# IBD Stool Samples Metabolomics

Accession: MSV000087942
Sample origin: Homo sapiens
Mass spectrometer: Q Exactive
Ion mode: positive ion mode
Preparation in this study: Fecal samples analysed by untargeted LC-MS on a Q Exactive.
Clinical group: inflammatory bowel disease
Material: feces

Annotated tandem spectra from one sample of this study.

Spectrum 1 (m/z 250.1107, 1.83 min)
69.070/14%(C5H9+) 70.066/5%(C4H8N+) 76.022/9%(C2H6NS+) 84.081/3% 86.097/4% 118.032/9%(C4H8NOS+) 120.081/5%(C8H10N+) 122.027/100%(C3H8NO2S+)
123.031/4% 146.027/10%(C5H8NO2S+) 164.038/58%(C5H10NO3S+) 165.042/4% 233.092/5% 250.108/8%
Best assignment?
Ion formula C10H20NO4S+; adduct and structure open. Class: Carboxylic acids and derivatives. Confidence 0.98.

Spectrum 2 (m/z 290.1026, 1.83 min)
70.065/7%(C4H8N+) 72.081/4%(C4H10N+) 81.034/7%(C5H5O+) 84.081/11%(C5H10N+) 86.097/6% 108.045/13%(C6H6NO+) 109.052/4%(C6H7NO+•) 110.072/2%
114.055/2%(C5H8NO2+) 116.071/6%(C5H10NO2+) 120.081/2%(C8H10N+) 126.055/7%(C6H8NO2+) 129.103/2% 130.087/19% 131.053/2% 131.090/3%
139.040/2%(C7H7O3+) 142.159/8% 165.055/7%(C9H9O3+) 172.043/2% 188.071/7%(C11H10NO2+) 199.076/2%(C13H11O2+) 203.071/4%(C12H11O3+) 205.097/4%
213.055/6%(C13H9O3+) 227.071/3%(C14H11O3+) 230.081/13%(C13H12NO3+) 231.066/35%(C13H11O4+) 232.069/4% 243.080/3% 245.081/2%(C14H13O4+) 255.065/2%(C15H11O4+)
272.092/35%(C15H14NO4+) 273.076/14%(C15H13O5+) 273.096/7% 290.102/100%(precursor)
Annotation?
Ion formula C15H16NO5+; adduct and structure open. Confidence 0.99.

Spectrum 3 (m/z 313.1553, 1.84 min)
70.066/9%(C4H8N+) 72.081/4%(C4H10N+) 81.034/2%(C5H5O+) 84.045/1% 84.081/7%(C5H10N+) 86.097/4%(C5H12N+) 98.097/1% 110.071/2%
116.071/3%(C5H10NO2+) 120.081/7%(C8H10N+) 121.076/2%(C7H9N2+) 121.085/1% 121.089/10%(C8H11N+•) 130.087/2%(C6H12NO2+) 134.097/5%(C9H12N+) 135.100/1%
136.076/2%(C8H10NO+) 148.076/2%(C9H10NO+) 156.102/6%(C8H14NO2+) 165.103/3%(C9H13N2O+) 166.087/34%(C9H12NO2+) 167.090/3% 215.140/2% 220.134/2%(C13H18NO2+)
222.100/1% 223.076/2%(C15H11O2+) 233.081/2% 251.070/3% 267.149/14%(C17H19N2O+) 268.154/2% 269.165/3%(C17H21N2O+) 294.133/2%
295.060/2% 295.165/2% 296.129/2%(C18H18NO3+) 313.155/100%(precursor)
What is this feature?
Ion C18H21N2O3+, likely [M+H]+ of C18H20N2O3; structure open. Class: Carboxylic acids and derivatives. Confidence 0.93.
Chance of each structure for C18H20N2O3 [M+H]+: Phe-Phe, NC(Cc1ccccc1)C(=O)NC(Cc1ccccc1)C(=O)O (0.14) | other (0.86)

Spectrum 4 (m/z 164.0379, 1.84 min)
58.996/3% 76.022/40%(C2H6NS+) 86.990/5%(C3H3OS+) 105.001/12%(C3H5O2S+) 118.033/8%(C4H8NOS+) 119.086/3% 120.081/36% 122.027/100%(C3H8NO2S+)
123.031/3% 137.060/3% 137.097/4%
Identity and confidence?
Ion C5H10NO3S+, likely [M+H]+ of C5H9NO3S; structure open. Class: Carboxylic acids and derivatives. Confidence 0.95.
Chance of each structure for C5H9NO3S [M+H]+: N-acetyl-l-cysteine, CC(=O)NC(CS)C(=O)O (0.44) | S-Acetyl-Cysteine, CC(=O)SCC(N)C(=O)O (0.05) | other (0.51)

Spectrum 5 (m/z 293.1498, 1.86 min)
70.065/39%(C4H8N+) 72.081/5%(C4H10N+) 81.034/7%(C5H5O+) 83.049/9%(C5H7O+) 84.045/5%(C4H6NO+) 84.081/18%(C5H10N+) 86.097/18%(C5H12N+) 96.044/21%(C5H6NO+)
114.055/40%(C5H8NO2+) 116.071/26%(C5H10NO2+) 120.081/7%(C8H10N+) 122.027/8% 123.044/3% 129.102/6%(C6H13N2O+) 130.087/9%(C6H12NO2+) 132.066/6%(C5H10NO3+)
136.076/10%(C8H10NO+) 152.107/7%(C9H14NO+) 160.061/8%(C6H10NO4+) 164.038/17% 166.086/5%(C9H12NO2+) 166.123/7%(C10H16NO+) 167.082/90%(C8H11N2O2+) 168.085/6%
188.071/5%(C11H10NO2+) 206.082/4%(C11H12NO3+) 217.134/5%(C13H17N2O+) 234.113/4%(C13H16NO3+) 235.144/5%(C13H19N2O2+) 247.144/5%(C14H19N2O2+) 248.092/11%(C13H14NO4+) 260.104/6%
275.091/7% 276.123/4%(C15H18NO4+) 278.114/14% 293.150/100%(precursor)
Identity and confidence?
Tentative composition C15H21N2O4+. Confidence 0.81.

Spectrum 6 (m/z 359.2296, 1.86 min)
70.065/40%(C4H8N+) 72.081/36%(C4H10N+) 81.034/9%(C5H5O+) 83.061/8%(C4H7N2+) 84.045/10%(C4H6NO+) 84.081/17%(C5H10N+) 85.029/6%(C4H5O2+) 86.097/100%(C5H12N+)
101.071/7%(C4H9N2O+) 102.055/5%(C4H8NO2+) 110.072/5%(C5H8N3+) 116.071/45%(C5H10NO2+) 118.086/7%(C5H12NO2+) 120.081/8%(C8H10N+) 129.066/6%(C5H9N2O2+) 129.103/12%(C6H13N2O+)
130.087/8%(C6H12NO2+) 132.102/36%(C6H14NO2+) 136.076/5%(C8H10NO+) 171.150/6%(C9H19N2O+) 181.098/7%(C9H13N2O2+) 182.130/24%(C9H16N3O+) 183.113/31%(C9H15N2O2+) 197.129/14%(C10H17N2O2+)
199.181/13%(C11H23N2O+) 200.129/7%(C10H18NO3+) 200.140/12%(C9H18N3O2+) 210.124/8%(C10H16N3O2+) 215.139/14%(C10H19N2O3+) 216.123/6%(C10H18NO4+) 225.124/4%(C11H17N2O3+) 227.175/5%(C12H23N2O2+)
228.135/7%(C10H18N3O3+) 269.081/7% 295.061/6% 341.219/14%(C16H29N4O4+)
Identity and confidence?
Ion C16H31N4O5+, likely [M+H]+ of C16H30N4O5; structure open. Confidence 0.95.

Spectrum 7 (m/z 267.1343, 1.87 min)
70.065/6%(C4H8N+) 74.060/5%(C3H8NO+) 84.081/12%(C5H10N+) 86.097/13%(C5H12N+) 96.044/11%(C5H6NO+) 116.071/4%(C5H10NO2+) 120.081/10%(C8H10N+) 123.044/6%(C7H7O2+)
123.056/6%(C6H7N2O+) 130.087/5%(C6H12NO2+) 134.097/6%(C9H12N+) 136.076/4%(C8H10NO+) 144.081/4%(C10H10N+) 145.032/3% 151.050/6%(C7H7N2O2+) 151.076/3%(C9H11O2+)
160.076/7%(C10H10NO+) 164.071/3%(C9H10NO2+) 166.087/4%(C9H12NO2+) 177.055/3%(C10H9O3+) 197.129/7%(C10H17N2O2+) 205.086/4%(C12H13O3+) 221.081/3%(C12H13O4+) 221.129/43%(C12H17N2O2+)
222.113/7%(C12H16NO3+) 222.132/5% 222.149/3% 223.097/3%(C12H15O4+) 232.097/3%(C13H14NO3+) 249.112/4% 249.124/3%(C13H17N2O3+) 250.108/9%(C13H16NO4+)
251.091/4% 251.103/4%(C12H15N2O4+) 251.139/3% 267.134/100%(precursor)
What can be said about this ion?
Ion C13H19N2O4+, likely [M+H]+ of C13H18N2O4; structure open. Confidence 0.82.
Chance of each structure for C13H18N2O4 [M+H]+: H-Thr-Phe-OH, CC(O)C(N)C(=O)NC(Cc1ccccc1)C(=O)O (0.18) | CC(CC(N)=O)NC(Cc1ccc(O)cc1)C(=O)O (0.14) | CCC(C)C(NC(=O)c1cc(N)ccc1O)C(=O)O (in silico) (0.03) | other (0.65)

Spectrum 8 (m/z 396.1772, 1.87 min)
70.066/19%(C4H8N+) 72.081/20%(C4H10N+) 74.060/16%(C3H8NO+) 84.045/9%(C4H6NO+) 84.081/37%(C5H10N+) 85.040/12%(C3H5N2O+) 86.097/12%(C5H12N+) 88.039/6%(C3H6NO2+)
98.097/6%(C6H12N+) 102.055/9%(C4H8NO2+) 110.072/9%(C5H8N3+) 111.044/5%(C6H7O2+) 112.076/5%(C6H10NO+) 116.071/13%(C5H10NO2+) 120.081/42%(C8H10N+) 127.039/11%(C6H7O3+)
128.071/5%(C6H10NO2+) 129.103/13%(C6H13N2O+) 130.087/10%(C6H12NO2+) 136.076/57%(C8H10NO+) 140.071/29%(C7H10NO2+) 158.082/6%(C7H12NO3+) 159.077/5%(C6H11N2O3+) 166.087/52%(C9H12NO2+)
167.090/5% 181.097/7%(C9H13N2O2+) 185.092/21%(C8H13N2O3+) 203.103/9%(C8H15N2O4+) 206.082/10%(C11H12NO3+) 213.088/10%(C9H13N2O4+) 231.098/6%(C9H15N2O5+) 233.092/9%(C12H13N2O3+)
251.103/100%(C12H15N2O4+) 252.106/11% 279.098/13%(C13H15N2O5+) 396.179/7%(precursor)
What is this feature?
Ion C18H26N3O7+, likely [M+H]+ of C18H25N3O7; structure open. Confidence 0.97.
Chance of each structure for C18H25N3O7 [M+H]+: Asp-Tyr-Val, CC(C)C(NC(=O)C(Cc1ccc(O)cc1)NC(=O)C(N)CC(=O)O)C(=O)O (0.13) | other (0.87)

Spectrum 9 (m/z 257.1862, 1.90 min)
70.065/3% 84.081/6%(C5H10N+) 86.097/8%(C5H12N+) 98.097/100%(C6H12N+) 99.100/7% 126.092/5%(C7H12NO+) 140.144/10%(C9H18N+) 142.123/7%(C8H16NO+)
166.087/4% 185.129/5%(C9H17N2O2+) 241.155/8%(C12H21N2O3+) 257.186/47%(precursor)
Identity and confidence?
Ion C13H25N2O3+, likely [M+H]+ of C13H24N2O3; structure open. Class: Carboxylic acids and derivatives. Confidence 0.92.

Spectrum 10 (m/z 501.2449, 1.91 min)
70.065/73%(C4H8N+) 72.081/12%(C4H10N+) 74.060/4%(C3H8NO+) 84.044/7%(C4H6NO+) 84.081/22%(C5H10N+) 85.029/6%(C4H5O2+) 86.097/29%(C5H12N+) 110.072/100%(C5H8N3+)
116.071/22%(C5H10NO2+) 129.103/13%(C6H13N2O+) 130.087/8%(C6H12NO2+) 136.076/6%(C8H10NO+) 142.934/4% 147.113/7%(C6H15N2O2+) 160.060/5%(C6H10NO4+) 166.098/49%(C8H12N3O+)
167.093/7%(C7H11N4O+) 171.113/8%(C8H15N2O2+) 180.838/4% 181.098/7%(C9H13N2O2+) 193.109/10%(C9H13N4O+) 194.093/4%(C9H12N3O2+) 195.088/27%(C8H11N4O2+) 199.109/6%(C9H15N2O3+)
207.892/4% 209.092/6%(C10H13N2O3+) 211.119/18%(C9H15N4O2+) 221.103/6% 239.114/96%(C10H15N4O3+) 240.117/12% 263.139/30%(C14H19N2O3+) 264.143/5%
274.167/5%(C14H20N5O+) 303.087/5%(C16H15O6+) 328.326/4% 483.236/8%(C24H31N6O5+)
What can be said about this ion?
Ion C24H33N6O6+, likely [M+H]+ of C24H32N6O6; structure open. Class: Polypeptides. Confidence 0.99.
Chance of each structure for C24H32N6O6 [M+H]+: CC(O)C(NC(=O)C(N)Cc1cnc[nH]1)C(=O)N1CCCC1C(=O)NC(Cc1ccccc1)C(=O)O (in silico) (0.21) | other (0.79)

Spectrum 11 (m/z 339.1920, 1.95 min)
70.066/74%(C4H8N+) 72.081/31%(C4H10N+) 81.034/29%(C5H5O+) 84.045/15%(C4H6NO+) 84.081/100%(C5H10N+) 85.065/13%(C5H9O+) 85.085/9% 86.097/59%(C5H12N+)
96.045/13%(C5H6NO+) 107.049/10%(C7H7O+) 108.045/10%(C6H6NO+) 110.072/16% 111.044/27%(C6H7O2+) 116.071/37%(C5H10NO2+) 120.081/22%(C8H10N+) 123.044/40%(C7H7O2+)
126.056/13%(C6H8NO2+) 127.040/13%(C6H7O3+) 129.103/16%(C6H13N2O+) 130.051/9%(C5H8NO3+) 130.087/57%(C6H12NO2+) 136.076/41%(C8H10NO+) 137.060/9%(C8H9O2+) 139.040/9%(C7H7O3+)
150.055/12%(C8H8NO2+) 165.055/29%(C9H9O3+) 182.082/10%(C9H12NO3+) 213.124/9%(C10H17N2O3+) 227.101/12% 279.090/11% 280.097/11% 321.182/9%(C17H25N2O4+)
322.108/26% 322.127/10% 323.112/13% 339.191/95%(precursor)
Annotation?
Tentative composition C17H27N2O5+. Confidence 0.55.

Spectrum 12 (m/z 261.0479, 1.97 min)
70.066/3% 86.097/4% 113.017/9%(C4H5N2S+) 116.071/20%(C5H10NO2+) 120.081/17% 138.012/9%(C5H4N3S+) 155.039/100%(C5H7N4S+) 156.042/5%
170.060/4% 188.071/8% 261.048/12%(precursor)
Best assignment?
Ion C8H13N4O2S2+, likely [M+H]+ of C8H12N4O2S2; structure open. Class: Azoles. Confidence 0.96.
Chance of each structure for C8H12N4O2S2 [M+H]+: NC(N)=Nc1nc(CSCCC(=O)O)cs1 (0.48) | COC(=O)CSCc1csc(N=C(N)N)n1 (in silico) (0.08) | other (0.44)
